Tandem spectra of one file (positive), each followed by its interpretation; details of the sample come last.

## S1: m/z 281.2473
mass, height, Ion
57.0705, 41, C4H9+
67.0547, 29, C5H7+
69.0703, 27, C5H9+
71.0496, 27, C4H7O+
81.0702, 74, C6H9+
83.0858, 34, C6H11+
85.0650, 29, C5H9O+
95.0857, 100, C7H11+
99.0442, 63, C5H7O2+
107.0856, 28, C8H11+
109.1013, 70, C8H13+
121.1013, 32, C9H13+
123.1169, 30, C9H15+
281.2471, 43, C18H33O2+ (precursor)
Identity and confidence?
Composition C18H33O2+; not identified further. (p = 1.00). Retention 281 s.

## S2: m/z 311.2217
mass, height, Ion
57.0705, 58, C4H9+
67.0547, 48, C5H7+
81.0702, 92, C6H9+
93.0701, 46, C7H9+
95.0161, 88, 
95.0493, 100, C6H7O+
95.0857, 90, C7H11+
99.0442, 72, C5H7O2+
109.1013, 59, C8H13+
121.1014, 48, C9H13+
123.0805, 51, C8H11O+
151.0756, 38, C9H11O2+
275.2006, 65, C18H27O2+
293.2113, 51, C18H29O3+
Identity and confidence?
Composition C18H31O4+; not identified further. (p = 1.00). Retention 255 s.
Possible structures for C18H30O4 [M+H]+ (probability): 24% Sterebin A, CC(=O)C=CC1C(C)(O)C(O)C(O)C2C(C)(C)CCCC21C; 76% not listed

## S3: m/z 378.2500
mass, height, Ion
67.0547, 47, C5H7+
69.0339, 98, C4H5O+
69.0703, 47, C5H9+
71.0495, 69, C4H7O+
81.0702, 93, C6H9+
85.0650, 71, C5H9O+
93.0701, 49, C7H9+
95.0161, 78, 
95.0492, 60, C6H7O+
95.0857, 94, C7H11+
97.0650, 73, C6H9O+
99.0443, 100, C5H7O2+
113.0599, 56, C6H9O2+
123.0807, 56, C8H11O+
Annotation?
Composition C18H36NO7+; not identified further. (p = 0.99). Retention 207 s.

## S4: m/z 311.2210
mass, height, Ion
57.0705, 72, C4H9+
67.0547, 47, C5H7+
81.0702, 87, C6H9+
93.0700, 47, C7H9+
95.0160, 88, 
95.0493, 100, C6H7O+
95.0856, 96, C7H11+
99.0442, 79, C5H7O2+
107.0857, 45, C8H11+
109.1014, 49, C8H13+
121.1014, 55, C9H13+
151.0756, 66, C9H11O2+
275.2003, 43, C18H27O2+
293.2108, 55, C18H29O3+
Annotation?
Composition C18H31O4+; not identified further. (p = 1.00). Retention 281 s.
Possible structures for C18H30O4 [M+H]+ (probability): 24% Sterebin A, CC(=O)C=CC1C(C)(O)C(O)C(O)C2C(C)(C)CCCC21C; 76% not listed

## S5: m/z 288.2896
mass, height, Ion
57.0704, 10, C4H9+
70.0656, 6, 
71.0859, 6, C5H11+
73.0288, 8, C3H5O2+
73.0652, 8, C4H9O+
83.0858, 5, C6H11+
88.0759, 32, 
95.0857, 4, C7H11+
106.0864, 31, 
116.0707, 11, 
171.0141, 12, 
227.2009, 7, 
242.2480, 12, C15H32NO+
288.2889, 100, C17H38NO2+ (precursor)
Which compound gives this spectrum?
Composition C17H38NO2+; not identified further. (p = 1.00). Retention 282 s.

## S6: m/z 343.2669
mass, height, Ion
55.0548, 5, C4H7+
67.0547, 10, C5H7+
69.0703, 8, C5H9+
77.0057, 19, C2H5OS+
81.0702, 17, C6H9+
83.0858, 7, C6H11+
95.0160, 100, C2H7O2S+
95.0857, 19, C7H11+
96.0152, 5, 
97.1013, 5, C7H13+
109.1013, 13, C8H13+
325.2559, 36, C20H37OS+
326.2588, 12, 
343.2672, 6, C20H39O2S+ (precursor)
What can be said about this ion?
Tentative composition C20H39O2S+. (p = 0.76). Retention 246 s.

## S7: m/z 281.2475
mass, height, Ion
57.0705, 46, C4H9+
67.0547, 30, C5H7+
69.0703, 27, C5H9+
71.0496, 31, C4H7O+
71.0860, 29, C5H11+
81.0702, 74, C6H9+
83.0858, 37, C6H11+
85.0650, 29, C5H9O+
95.0857, 100, C7H11+
99.0442, 67, C5H7O2+
109.1013, 72, C8H13+
121.1013, 34, C9H13+
123.1170, 29, C9H15+
281.2471, 37, C18H33O2+ (precursor)
Annotation?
Composition C18H33O2+; not identified further. (p = 1.00). Retention 270 s.
Possible structures for C18H32O2 [M+H]+ (probability): 6% octadec-9-ene-2,5-dione, CCCCCCCCC=CCCCC(=O)CCC(C)=O; 94% not listed

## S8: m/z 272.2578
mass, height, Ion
57.0704, 9, C4H9+
67.0547, 6, C5H7+
69.0703, 6, C5H9+
71.0859, 8, C5H11+
81.0702, 11, C6H9+
95.0160, 14, 
95.0857, 11, C7H11+
106.0864, 6, 
109.1011, 5, C8H13+
155.1432, 6, C10H19O+
236.2374, 25, C16H30N+
254.2479, 100, C16H32NO+
255.2515, 22, 
272.2585, 19, C16H34NO2+ (precursor)
Annotation?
Composition C16H34NO2+; not identified further. (p = 1.00). Retention 256 s.

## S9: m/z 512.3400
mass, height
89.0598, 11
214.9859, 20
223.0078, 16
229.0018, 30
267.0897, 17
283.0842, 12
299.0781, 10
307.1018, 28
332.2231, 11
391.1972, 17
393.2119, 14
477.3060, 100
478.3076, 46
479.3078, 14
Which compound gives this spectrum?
No annotation. Retention 213 s.

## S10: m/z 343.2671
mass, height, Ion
55.0549, 6, C4H7+
67.0547, 12, C5H7+
69.0704, 9, C5H9+
77.0057, 31, C2H5OS+
81.0702, 19, C6H9+
83.0858, 8, C6H11+
95.0161, 100, C2H7O2S+
95.0857, 22, C7H11+
97.1014, 6, C7H13+
109.1014, 13, C8H13+
123.1170, 6, C9H15+
325.2561, 34, C20H37OS+
326.2590, 12, 
343.2666, 6, C20H39O2S+ (precursor)
Best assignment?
Tentative composition C20H39O2S+. (p = 0.76). Retention 277 s.

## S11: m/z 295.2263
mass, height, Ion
57.0705, 25, C4H9+
81.0702, 33, C6H9+
93.0701, 16, C7H9+
95.0493, 100, C6H7O+
95.0857, 38, C7H11+
99.0442, 42, C5H7O2+
109.1014, 21, C8H13+
121.1014, 19, C9H13+
123.0806, 17, C8H11O+
149.0235, 23, 
221.1905, 23, C15H25O+
277.2161, 21, C18H29O2+
279.2318, 49, 
295.2268, 17, C18H31O3+ (precursor)
Annotation?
Composition C18H31O3+; not identified further. (p = 1.00). Retention 277 s.

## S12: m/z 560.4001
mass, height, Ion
55.0548, 7, C4H7+
57.0341, 4, C3H5O+
59.0497, 20, C3H7O+
71.0495, 4, 
73.0651, 6, C4H9O+
83.0494, 16, C5H7O+
101.0599, 100, C5H9O2+
102.0633, 6, 
115.0756, 6, C6H11O2+
116.9620, 3, 
117.0911, 11, C6H13O2+
141.0909, 5, C8H13O2+
159.1018, 12, C8H15O3+
217.1440, 12, C11H21O4+
What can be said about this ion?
Ion C26H58NO11+, likely [M+NH4]+ of C26H54O11; structure open. (p = 0.92). Retention 236 s.

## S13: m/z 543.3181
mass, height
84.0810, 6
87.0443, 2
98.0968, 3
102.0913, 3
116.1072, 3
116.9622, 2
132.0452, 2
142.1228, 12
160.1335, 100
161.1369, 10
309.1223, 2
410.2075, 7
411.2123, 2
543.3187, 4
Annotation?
No annotation. Retention 216 s.

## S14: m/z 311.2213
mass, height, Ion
57.0705, 46, C4H9+
67.0547, 43, C5H7+
81.0702, 74, C6H9+
93.0701, 42, C7H9+
95.0161, 86, 
95.0493, 100, C6H7O+
95.0857, 82, C7H11+
99.0443, 70, C5H7O2+
109.1014, 52, C8H13+
121.1013, 42, C9H13+
123.0806, 49, C8H11O+
151.0756, 52, C9H11O2+
275.2004, 62, C18H27O2+
293.2108, 39, C18H29O3+
What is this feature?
Composition C18H31O4+; not identified further. (p = 1.00). Retention 270 s.
Possible structures for C18H30O4 [M+H]+ (probability): 24% Sterebin A, CC(=O)C=CC1C(C)(O)C(O)C(O)C2C(C)(C)CCCC21C; 76% not listed

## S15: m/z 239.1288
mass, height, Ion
59.0497, 14, C3H7O+
81.0701, 5, C6H9+
89.0598, 8, C4H9O2+
95.0856, 6, C7H11+
105.0336, 100, C7H5O+
106.0369, 9, 
109.1012, 5, C8H13+
121.1012, 8, C9H13+
123.0804, 10, C8H11O+
142.1592, 5, 
163.0755, 93, C10H11O2+
164.0790, 13, 
171.0141, 5, 
215.9366, 6, 
Best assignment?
Ion C13H19O4+, likely [M+H]+ of C13H18O4; structure open. (p = 0.93). Retention 225 s.
Possible structures for C13H18O4 [M+H]+ (probability): 14% 2-[2-(2-methoxyethoxy)ethoxy]-1-phenylethanone, COCCOCCOCC(=O)c1ccccc1; 9% 1-(2-hydroxypropoxy)propan-2-yl benzoate, CC(O)COCC(C)OC(=O)c1ccccc1; 77% not listed

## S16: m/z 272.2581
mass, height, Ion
57.0704, 9, C4H9+
67.0546, 7, C5H7+
69.0703, 12, C5H9+
81.0701, 12, C6H9+
95.0160, 11, 
95.0856, 15, C7H11+
109.1012, 8, C8H13+
121.1012, 8, C9H13+
236.2374, 23, C16H30N+
238.2525, 7, 
254.2479, 100, C16H32NO+
255.2514, 24, 
256.2639, 8, 
272.2584, 9, C16H34NO2+ (precursor)
Which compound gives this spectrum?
Ion C16H34NO2+; neutral C16H33NO2, RDBE 1; structure open. Retention 232 s.

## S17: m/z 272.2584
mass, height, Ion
57.0704, 3, 
70.0655, 2, 
71.0859, 2, 
86.0603, 8, C4H8NO+
88.0759, 3, 
100.0758, 16, C5H10NO+
106.0864, 2, 
118.0865, 2, 
212.2374, 1, 
254.2480, 100, C16H32NO+
255.2513, 24, 
256.2629, 3, 
272.2585, 33, C16H34NO2+ (precursor)
What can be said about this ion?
Ion C16H34NO2+, likely [M+H]+ of C16H33NO2; structure open. (p = 0.81). Retention 277 s.
Possible structures for C16H33NO2 [M+H]+ (probability): 11% CCCCCCCCCCCCN1CCOC(O)C1 (in silico); 89% not listed

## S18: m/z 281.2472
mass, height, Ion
57.0704, 42, C4H9+
67.0546, 34, C5H7+
69.0703, 30, C5H9+
81.0701, 71, C6H9+
83.0857, 35, C6H11+
85.0650, 29, C5H9O+
95.0856, 100, C7H11+
99.0442, 68, C5H7O2+
107.0857, 32, C8H11+
109.1013, 71, C8H13+
121.1013, 34, C9H13+
123.1170, 27, C9H15+
135.1169, 30, C10H15+
281.2470, 39, C18H33O2+ (precursor)
Which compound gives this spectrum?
Composition C18H33O2+; not identified further. (p = 1.00). Retention 258 s.
Possible structures for C18H32O2 [M+H]+ (probability): 6% octadec-9-ene-2,5-dione, CCCCCCCCC=CCCCC(=O)CCC(C)=O; 94% not listed

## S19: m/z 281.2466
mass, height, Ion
57.0704, 45, C4H9+
69.0703, 30, C5H9+
71.0495, 32, C4H7O+
81.0701, 77, C6H9+
83.0857, 34, C6H11+
85.0650, 35, C5H9O+
93.0701, 33, C7H9+
95.0857, 100, C7H11+
99.0442, 62, C5H7O2+
107.0856, 36, C8H11+
109.1013, 66, C8H13+
121.1013, 41, C9H13+
123.0805, 37, C8H11O+
281.2480, 35, C18H33O2+ (precursor)
What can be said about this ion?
Composition C18H33O2+; not identified further. (p = 1.00). Retention 225 s.

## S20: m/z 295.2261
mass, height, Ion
57.0705, 24, C4H9+
81.0701, 42, C6H9+
93.0700, 23, C7H9+
95.0492, 100, C6H7O+
95.0856, 40, C7H11+
99.0442, 63, C5H7O2+
107.0856, 22, C8H11+
109.1013, 25, C8H13+
121.1013, 24, C9H13+
123.0805, 26, C8H11O+
133.1013, 21, C10H13+
135.1170, 20, C10H15+
277.2160, 42, C18H29O2+
279.2318, 23, 
What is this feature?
Composition C18H31O3+; not identified further. (p = 1.00). Retention 243 s.

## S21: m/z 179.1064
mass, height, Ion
56.9654, 17, 
57.0341, 80, C3H5O+
95.0857, 6, C7H11+
97.9914, 7, 
98.9613, 5, 
105.0337, 32, C7H5O+
109.1013, 5, C8H13+
116.0022, 7, 
116.9721, 71, 
121.1012, 5, C9H13+
123.0805, 7, C8H11O+
139.9881, 33, 
151.0756, 25, C9H11O2+
179.1069, 100, C11H15O2+ (precursor)
What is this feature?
Ion C11H15O2+, likely [M+H]+ of C11H14O2; structure open. (p = 0.99). Retention 276 s.

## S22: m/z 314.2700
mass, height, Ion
57.0704, 16, C4H9+
60.0449, 19, 
67.0547, 17, C5H7+
81.0702, 30, C6H9+
95.0160, 17, 
95.0493, 68, C6H7O+
95.0857, 31, C7H11+
109.1013, 21, C8H13+
121.1014, 13, C9H13+
123.1169, 13, C9H15+
135.1170, 12, C10H15+
221.1905, 23, C15H25O+
279.2318, 100, C18H31O2+
280.2351, 25, 
Which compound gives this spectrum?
Ion C18H36NO3+, likely [M+NH4]+ of C18H32O3; structure open. (p = 0.93). Retention 280 s.

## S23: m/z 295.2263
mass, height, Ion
57.0704, 22, C4H9+
67.0546, 16, C5H7+
81.0701, 30, C6H9+
95.0493, 100, C6H7O+
95.0857, 31, C7H11+
99.0442, 44, C5H7O2+
107.0857, 16, C8H11+
109.1013, 20, C8H13+
121.1013, 19, C9H13+
133.1012, 16, C10H13+
221.1904, 17, C15H25O+
277.2159, 24, C18H29O2+
279.2318, 32, 
295.2260, 16, C18H31O3+ (precursor)
What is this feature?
Composition C18H31O3+; not identified further. (p = 1.00). Retention 265 s.

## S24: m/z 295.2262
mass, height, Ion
57.0704, 30, C4H9+
81.0702, 34, C6H9+
85.0650, 17, C5H9O+
93.0701, 19, C7H9+
95.0493, 100, C6H7O+
95.0857, 38, C7H11+
99.0442, 54, C5H7O2+
107.0857, 19, C8H11+
109.1013, 21, C8H13+
121.1013, 22, C9H13+
219.1747, 17, C15H23O+
277.2159, 36, C18H29O2+
279.2316, 28, 
295.2261, 19, C18H31O3+ (precursor)
What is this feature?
Composition C18H31O3+; not identified further. (p = 1.00). Retention 254 s.

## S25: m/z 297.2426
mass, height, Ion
57.0705, 19, C4H9+
67.0547, 14, C5H7+
69.0703, 13, C5H9+
81.0702, 31, C6H9+
83.0858, 14, C6H11+
93.0701, 13, C7H9+
95.0161, 26, 
95.0493, 100, C6H7O+
95.0857, 39, C7H11+
109.1013, 24, C8H13+
121.1013, 17, C9H13+
221.1904, 29, C15H25O+
279.2318, 65, C18H31O2+
280.2354, 18, 
Annotation?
Composition C18H33O3+; not identified further. (p = 1.00). Retention 287 s.

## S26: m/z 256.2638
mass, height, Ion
55.0548, 3, C4H7+
57.0704, 25, C4H9+
67.0547, 6, C5H7+
69.0703, 7, C5H9+
81.0702, 7, C6H9+
83.0858, 7, C6H11+
95.0161, 13, 
95.0857, 8, C7H11+
97.1014, 6, C7H13+
109.1014, 11, C8H13+
123.1171, 3, C9H15+
127.1119, 12, C8H15O+
240.2689, 15, 
256.2637, 100, C16H34NO+ (precursor)
Identity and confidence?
Composition C16H34NO+; not identified further. (p = 1.00). Retention 274 s.

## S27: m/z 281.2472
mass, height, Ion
57.0704, 35, C4H9+
67.0546, 34, C5H7+
69.0703, 34, C5H9+
81.0702, 80, C6H9+
85.0650, 32, C5H9O+
93.0701, 33, C7H9+
95.0856, 100, C7H11+
99.0442, 59, C5H7O2+
107.0856, 37, C8H11+
109.1014, 69, C8H13+
121.1013, 44, C9H13+
123.0806, 97, C8H11O+
135.1169, 31, C10H15+
281.2473, 33, C18H33O2+ (precursor)
Which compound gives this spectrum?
Composition C18H33O2+; not identified further. (p = 1.00). Retention 214 s.

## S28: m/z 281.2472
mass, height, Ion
57.0705, 37, C4H9+
67.0547, 32, C5H7+
69.0703, 26, C5H9+
71.0495, 27, C4H7O+
81.0702, 69, C6H9+
83.0858, 30, C6H11+
85.0650, 26, C5H9O+
95.0857, 100, C7H11+
99.0442, 72, C5H7O2+
107.0857, 27, C8H11+
109.1013, 66, C8H13+
121.1013, 32, C9H13+
123.1169, 32, C9H15+
281.2473, 36, C18H33O2+ (precursor)
What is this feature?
Composition C18H33O2+; not identified further. (p = 1.00). Retention 248 s.

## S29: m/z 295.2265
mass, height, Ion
71.0496, 26, C4H7O+
81.0701, 46, C6H9+
85.0650, 33, C5H9O+
93.0701, 28, C7H9+
95.0492, 100, C6H7O+
95.0856, 57, C7H11+
99.0441, 69, C5H7O2+
107.0856, 25, C8H11+
109.1013, 38, C8H13+
121.1012, 36, C9H13+
123.0805, 41, C8H11O+
133.1013, 26, C10H13+
277.2158, 60, C18H29O2+
279.2320, 26, 
Identity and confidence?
Composition C18H31O3+; not identified further. (p = 1.00). Retention 212 s.

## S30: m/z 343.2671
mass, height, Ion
67.0546, 10, C5H7+
69.0703, 8, C5H9+
77.0056, 24, C2H5OS+
81.0701, 19, C6H9+
83.0857, 8, C6H11+
95.0160, 100, C2H7O2S+
95.0856, 21, C7H11+
96.0151, 5, 
97.1013, 6, C7H13+
109.1013, 13, C8H13+
123.1169, 6, C9H15+
325.2558, 40, C20H37OS+
326.2586, 13, 
343.2674, 7, C20H39O2S+ (precursor)
Annotation?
Tentative composition C20H39O2S+. (p = 0.76). Retention 256 s.

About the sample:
Acquired on: Q Exactive
Preparation in this study: Thermo Vanquish UHPLC coupled to Q Exactive, data-dependent acquisition, positive ionisation mode.
Method: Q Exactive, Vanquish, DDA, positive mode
Dataset: cyclic peptide 94NPD2 - positive mode
